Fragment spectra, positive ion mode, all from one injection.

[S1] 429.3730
mz 135.0812 abund 5 [C9H11O+]
mz 149.0953 abund 16 [C10H13O+]
mz 163.1119 abund 17 [C11H15O+]
mz 165.0908 abund 100 [C10H13O2+]
mz 166.0932 abund 17
mz 173.0973 abund 5
mz 175.1109 abund 8 [C12H15O+]
mz 177.0916 abund 22 [C11H13O2+]
mz 191.1055 abund 25 [C12H15O2+]
mz 205.1215 abund 21 [C13H17O2+]
mz 206.1257 abund 5
mz 219.1373 abund 12 [C14H19O2+]
mz 233.1548 abund 6
mz 289.2152 abund 4 [C19H29O2+]
mz 429.3749 abund 14 [C29H49O2+ precursor]
Best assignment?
Composition C29H49O2+; not identified further. Likely class: Prenol lipids. Estimated probability 0.98. Elutes at 635 s.
Candidates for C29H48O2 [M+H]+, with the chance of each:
  Cc1c(C)c2c(c(C)c1O)CCC(C)(C=CCC(C)CCCC(C)CCCC(C)C)O2, p=26%
  not listed, p=74%

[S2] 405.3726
mz 85.0996 abund 5
mz 107.0486 abund 4 [C7H7O+]
mz 125.0592 abund 59 [C7H9O2+]
mz 126.0646 abund 6
mz 138.0662 abund 10
mz 405.3732 abund 100 [C27H49O2+ precursor]
What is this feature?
C27H49O2+; most likely C27H48O2 as [M+H]+. No structure assigned. Estimated probability 0.98. Elutes at 619 s.
Candidates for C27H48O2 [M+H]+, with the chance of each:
  4-methyl-5-(3,7,11,15-tetramethylhexadecyl)benzene-1,2-diol, Cc1cc(O)c(O)cc1CCC(C)CCCC(C)CCCC(C)CCCC(C)C, p=8%
  CCCCCCCCCCCCCCCCCCCCc1cc(O)cc(OC)c1 (in silico), p=7%
  5-icosyl-2-methylbenzene-1,3-diol, CCCCCCCCCCCCCCCCCCCCc1cc(O)c(C)c(O)c1, p=4%
  not listed, p=81%

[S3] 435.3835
mz 391.3575 abund 54 [C26H47O2+]
mz 392.3609 abund 15
mz 417.3724 abund 5 [C28H49O2+]
mz 433.3674 abund 17
mz 435.3832 abund 100 [C28H51O3+ precursor]
Identity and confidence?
Tentative composition C28H51O3+. Estimated probability 0.73. Elutes at 620 s.

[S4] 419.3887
mz 85.1009 abund 4 [C6H13+]
mz 107.0470 abund 2
mz 125.0594 abund 48 [C7H9O2+]
mz 126.0641 abund 3
mz 138.0690 abund 5
mz 419.3883 abund 100 [C28H51O2+ precursor]
Identity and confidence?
C28H51O2+; most likely C28H50O2 as [M+H]+. No structure assigned. Estimated probability 0.94. Elutes at 633 s.
Candidates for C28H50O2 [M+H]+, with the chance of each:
  CCCCCCCCCCCCCCCCCCCCCc1cc(O)cc(OC)c1, p=21%
  5-henicosyl-2-methylbenzene-1,3-diol, CCCCCCCCCCCCCCCCCCCCCc1cc(O)c(C)c(O)c1, p=20%
  not listed, p=59%

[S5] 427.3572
mz 137.0588 abund 11 [C8H9O2+]
mz 137.0946 abund 9
mz 149.0954 abund 11 [C10H13O+]
mz 151.0759 abund 10 [C9H11O2+]
mz 163.1114 abund 7 [C11H15O+]
mz 165.0908 abund 100 [C10H13O2+]
mz 166.0936 abund 16
mz 167.0709 abund 8
mz 175.1080 abund 5
mz 177.0912 abund 9 [C11H13O2+]
mz 187.1111 abund 4 [C13H15O+]
mz 191.1079 abund 5
mz 203.1070 abund 6 [C13H15O2+]
mz 205.1240 abund 15
mz 427.3543 abund 5 [C29H47O2+ precursor]
What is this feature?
Composition C29H47O2+; not identified further. Estimated probability 0.94. Elutes at 621 s.
Candidates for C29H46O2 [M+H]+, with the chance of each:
  CC(C)=CCCC(C)=CCCC(C)CCCC1(C)CCc2c(C)c(O)c(C)c(C)c2O1, p=48%
  not listed, p=52%

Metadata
Source given for the study: food metagenome
MS platform: maXis
Study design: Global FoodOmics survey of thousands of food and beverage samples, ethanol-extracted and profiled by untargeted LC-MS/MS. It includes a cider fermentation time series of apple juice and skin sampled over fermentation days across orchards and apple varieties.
Material: food
Extract: ethanol-water
Method: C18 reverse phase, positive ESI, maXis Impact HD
Dataset: GFOP - Food - Plate1-26;28
Keywords: Food, Global FoodOmics, GFOP, Beverage
